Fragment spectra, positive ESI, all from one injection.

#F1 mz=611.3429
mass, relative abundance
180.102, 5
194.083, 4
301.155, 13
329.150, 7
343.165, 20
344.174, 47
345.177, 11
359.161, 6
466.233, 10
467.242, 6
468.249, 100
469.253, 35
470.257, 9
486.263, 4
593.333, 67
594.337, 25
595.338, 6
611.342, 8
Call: Ion C33H47N4O7+, likely [M+H]+ of C33H46N4O7; structure open. Class: Tetrapyrroles and derivatives. Estimated probability 0.99. RT = 4.4 min.
Peaks:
- 180.102 C10H14NO2+
- 194.083 C10H12NO3+
- 301.155 C17H21N2O3+
- 329.150 C18H21N2O4+
- 343.165 C19H23N2O4+
- 344.174 C19H24N2O4+•
- 359.161 C19H23N2O5+
- 466.233 C26H32N3O5+
- 467.242 C28H35O6+
- 468.249 C26H34N3O5+
- 593.333 C33H45N4O6+
- 611.342 C33H47N4O7+ precursor
Candidates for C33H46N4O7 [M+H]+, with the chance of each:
- CCC1C(C=C2NC(Cc3[nH]c(CC4NC(=O)C(C(C)O)=C4C)c(C)c3CCC(=O)O)=C(CCC(=O)O)C2C)NC(=O)C1C: 0.06
- CC=C1C(O)NC(Cc2[nH]c(C=c3[nH]c(=C(O)C4NC(=O)C(C)C4CC)c(C)c3CCC(=O)O)c(CCC(=O)O)c2C)C1C: 0.06
- none of these: 0.88

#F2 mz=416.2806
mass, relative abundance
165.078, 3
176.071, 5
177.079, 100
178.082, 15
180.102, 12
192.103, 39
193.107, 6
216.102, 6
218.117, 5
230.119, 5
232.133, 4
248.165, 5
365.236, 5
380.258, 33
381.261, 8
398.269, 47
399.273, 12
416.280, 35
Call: Ion formula C25H38NO4+; adduct and structure open. Estimated probability 0.99. RT = 4.4 min.
Peaks:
- 176.071 C10H10NO2+
- 177.079 C10H11NO2+•
- 180.102 C10H14NO2+
- 192.103 C11H14NO2+
- 216.102 C13H14NO2+
- 218.117 C13H16NO2+
- 230.119 C14H16NO2+
- 248.165 C15H22NO2+
- 380.258 C25H34NO2+
- 398.269 C25H36NO3+
- 416.280 C25H38NO4+ precursor

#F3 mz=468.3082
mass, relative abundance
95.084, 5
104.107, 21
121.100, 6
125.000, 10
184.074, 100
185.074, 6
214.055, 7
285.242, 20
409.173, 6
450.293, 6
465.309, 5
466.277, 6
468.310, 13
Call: LPC 14:0, C22H46NO7P, [M+H]+; lysophosphatidylcholine by its class-specific fragments. Branching and the place of the chain on the backbone are not determined. RT = 6.2 min.
Peaks:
- 104.107 C5H14NO+
- 125.000 C2H6O4P+
- 184.074 C5H15NO4P+
- 285.242 C17H33O3+
- 468.310 C22H47NO7P+ precursor

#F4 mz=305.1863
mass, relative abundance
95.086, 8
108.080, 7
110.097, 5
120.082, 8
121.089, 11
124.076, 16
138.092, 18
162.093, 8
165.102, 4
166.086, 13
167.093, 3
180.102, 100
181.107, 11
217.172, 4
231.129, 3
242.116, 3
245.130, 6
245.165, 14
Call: Ion formula C17H25N2O3+; adduct and structure open. Estimated probability 0.98. RT = 4.3 min.
Peaks:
- 95.086 C7H11+
- 108.080 C7H10N+
- 110.097 C7H12N+
- 120.082 C8H10N+
- 121.089 C8H11N+•
- 124.076 C7H10NO+
- 138.092 C8H12NO+
- 162.093 C10H12NO+
- 166.086 C9H12NO2+
- 180.102 C10H14NO2+
- 245.130 C14H17N2O2+
- 245.165 C15H21N2O+

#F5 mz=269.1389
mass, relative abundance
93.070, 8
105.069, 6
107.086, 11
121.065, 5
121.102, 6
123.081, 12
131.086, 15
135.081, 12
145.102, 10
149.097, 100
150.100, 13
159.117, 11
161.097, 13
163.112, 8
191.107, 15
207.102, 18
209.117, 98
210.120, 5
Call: Ion C14H21O5+, likely [M+H]+ of C14H20O5; structure open. Estimated probability 0.95. RT = 5.2 min.
Peaks:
- 93.070 C7H9+
- 105.069 C8H9+
- 107.086 C8H11+
- 121.065 C8H9O+
- 121.102 C9H13+
- 123.081 C8H11O+
- 131.086 C10H11+
- 135.081 C9H11O+
- 145.102 C11H13+
- 149.097 C10H13O+
- 159.117 C12H15+
- 161.097 C11H13O+
- 163.112 C11H15O+
- 191.107 C12H15O2+
- 207.102 C12H15O3+
- 209.117 C12H17O3+
Candidates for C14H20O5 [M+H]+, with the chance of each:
- 3,4-dimethyl-5-carboxyethyl-2-furanpentanoic acid, Cc1c(CCCCC(=O)O)oc(CCC(=O)O)c1C: 0.38
- CC(=O)C1CCC(C)C2CCC3(C)OOC12C(=O)O3: 0.10
- 2-[2-(carboxymethyl)-5-hydroxy-2-adamantyl]acetic acid, O=C(O)CC1(CC(=O)O)C2CC3CC1CC(O)(C3)C2: 0.05
- CC1CCC2CC(=O)OC3OC4(C)CCC1C23OO4: 0.04
- none of these: 0.43

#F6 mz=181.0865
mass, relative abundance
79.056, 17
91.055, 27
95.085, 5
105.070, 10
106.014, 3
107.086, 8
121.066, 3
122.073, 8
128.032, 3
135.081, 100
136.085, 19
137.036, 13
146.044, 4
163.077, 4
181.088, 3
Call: Ion C10H13O3+, likely [M+H]+ of C10H12O3; structure open. Estimated probability 0.95. RT = 4.7 min.
Peaks:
- 91.055 C7H7+
- 95.085 C7H11+
- 105.070 C8H9+
- 107.086 C8H11+
- 135.081 C9H11O+
- 181.088 C10H13O3+ precursor
Candidates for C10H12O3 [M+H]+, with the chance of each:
- 2-(4-hydroxy-3,5-dimethylphenyl)acetic acid, Cc1cc(CC(=O)O)cc(C)c1O: 0.07
- 2-(3-hydroxy-4,5-dimethylphenyl)acetic acid, Cc1cc(CC(=O)O)cc(O)c1C: 0.03
- none of these: 0.90

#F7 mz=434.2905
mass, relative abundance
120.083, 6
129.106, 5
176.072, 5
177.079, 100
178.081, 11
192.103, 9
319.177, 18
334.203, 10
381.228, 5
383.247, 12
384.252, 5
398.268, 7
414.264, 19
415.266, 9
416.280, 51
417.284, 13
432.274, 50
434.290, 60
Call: Tentative composition C25H40NO5+. Estimated probability 0.73. RT = 4.1 min.
Peaks:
- 176.072 C10H10NO2+
- 177.079 C10H11NO2+•
- 192.103 C11H14NO2+
- 319.177 C18H25NO4+•
- 334.203 C19H28NO4+
- 383.247 C24H33NO3+•
- 398.268 C25H36NO3+
- 416.280 C25H38NO4+
- 434.290 C25H40NO5+ precursor

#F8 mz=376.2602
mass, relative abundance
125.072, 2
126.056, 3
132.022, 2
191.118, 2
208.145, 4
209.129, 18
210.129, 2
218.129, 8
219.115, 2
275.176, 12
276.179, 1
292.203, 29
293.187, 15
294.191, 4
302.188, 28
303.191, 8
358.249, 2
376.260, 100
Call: Ion formula C21H34N3O3+; adduct and structure open. Class: Benzene and substituted derivatives. Estimated probability 0.94. RT = 6.2 min.
Peaks:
- 125.072 C6H9N2O+
- 126.056 C6H8NO2+
- 191.118 C11H15N2O+
- 208.145 C11H18N3O+
- 209.129 C11H17N2O2+
- 218.129 C12H16N3O+
- 275.176 C16H23N2O2+
- 292.203 C16H26N3O2+
- 293.187 C16H25N2O3+
- 302.188 C17H24N3O2+
- 358.249 C21H32N3O2+
- 376.260 C21H34N3O3+ precursor

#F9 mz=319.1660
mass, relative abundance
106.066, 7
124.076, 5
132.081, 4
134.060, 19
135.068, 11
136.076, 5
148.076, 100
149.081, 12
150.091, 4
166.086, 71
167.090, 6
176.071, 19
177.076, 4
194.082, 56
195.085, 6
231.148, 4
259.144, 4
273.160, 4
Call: Ion C17H23N2O4+, likely [M+H]+ of C17H22N2O4; structure open. Estimated probability 0.87. RT = 4.5 min.
Peaks:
- 106.066 C7H8N+
- 124.076 C7H10NO+
- 132.081 C9H10N+
- 134.060 C8H8NO+
- 135.068 C8H9NO+•
- 136.076 C8H10NO+
- 148.076 C9H10NO+
- 166.086 C9H12NO2+
- 176.071 C10H10NO2+
- 194.082 C10H12NO3+
- 273.160 C16H21N2O2+

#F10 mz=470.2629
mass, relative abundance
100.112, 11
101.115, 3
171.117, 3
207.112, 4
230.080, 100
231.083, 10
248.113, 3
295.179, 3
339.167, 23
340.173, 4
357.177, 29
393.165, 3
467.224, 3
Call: Ion C24H37N3NaO5+, likely [M+Na]+ of C24H37N3O5; structure open. Class: Carboxylic acids and derivatives. Estimated probability 0.91. RT = 5.4 min.
Peaks:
- 100.112 C6H14N+
- 207.112 C9H16N2NaO2+
- 230.080 C11H13NNaO3+
- 339.167 C18H24N2NaO3+

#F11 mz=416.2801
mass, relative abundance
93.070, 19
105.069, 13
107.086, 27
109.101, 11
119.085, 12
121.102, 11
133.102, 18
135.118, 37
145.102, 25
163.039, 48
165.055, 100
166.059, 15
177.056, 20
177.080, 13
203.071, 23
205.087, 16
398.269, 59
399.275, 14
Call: Ion formula C25H38NO4+; adduct and structure open. Estimated probability 0.93. RT = 4.9 min.
Peaks:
- 93.070 C7H9+
- 105.069 C8H9+
- 107.086 C8H11+
- 109.101 C8H13+
- 119.085 C9H11+
- 121.102 C9H13+
- 133.102 C10H13+
- 135.118 C10H15+
- 145.102 C11H13+
- 163.039 C9H7O3+
- 165.055 C9H9O3+
- 177.056 C10H9O3+
- 203.071 C12H11O3+
- 205.087 C12H13O3+
- 398.269 C25H36NO3+

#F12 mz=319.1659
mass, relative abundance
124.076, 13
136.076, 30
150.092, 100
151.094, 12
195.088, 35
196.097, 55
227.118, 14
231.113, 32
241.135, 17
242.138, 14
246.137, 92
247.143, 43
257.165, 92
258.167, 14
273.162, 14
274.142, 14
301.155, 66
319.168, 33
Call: Ion formula C17H23N2O4+; adduct and structure open. Estimated probability 0.97. RT = 4.1 min.
Peaks:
- 124.076 C7H10NO+
- 136.076 C8H10NO+
- 150.092 C9H12NO+
- 195.088 C10H13NO3+•
- 196.097 C10H14NO3+
- 227.118 C14H15N2O+
- 231.113 C13H15N2O2+
- 241.135 C15H17N2O+
- 242.138 C12H20NO4+
- 246.137 C14H18N2O2+•
- 257.165 C16H21N2O+
- 273.162 C16H21N2O2+
- 301.155 C17H21N2O3+
- 319.168 C17H23N2O4+ precursor

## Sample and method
Species: Kyphosus
Instrument: maXis
Study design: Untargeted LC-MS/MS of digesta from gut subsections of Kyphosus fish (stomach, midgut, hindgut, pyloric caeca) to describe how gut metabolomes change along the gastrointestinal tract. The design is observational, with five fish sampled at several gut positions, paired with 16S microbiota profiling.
Extract: 50% MeOH/H2O
Material: gut digesta
Gut section: hindgut 2
Method: polar C18, ESI positive, DDA, maXis HD
Title: Fishgut Samples from Kona June 2019
Tags: fish, gut, GI tract, pyloric caecum, stomach
MassIVE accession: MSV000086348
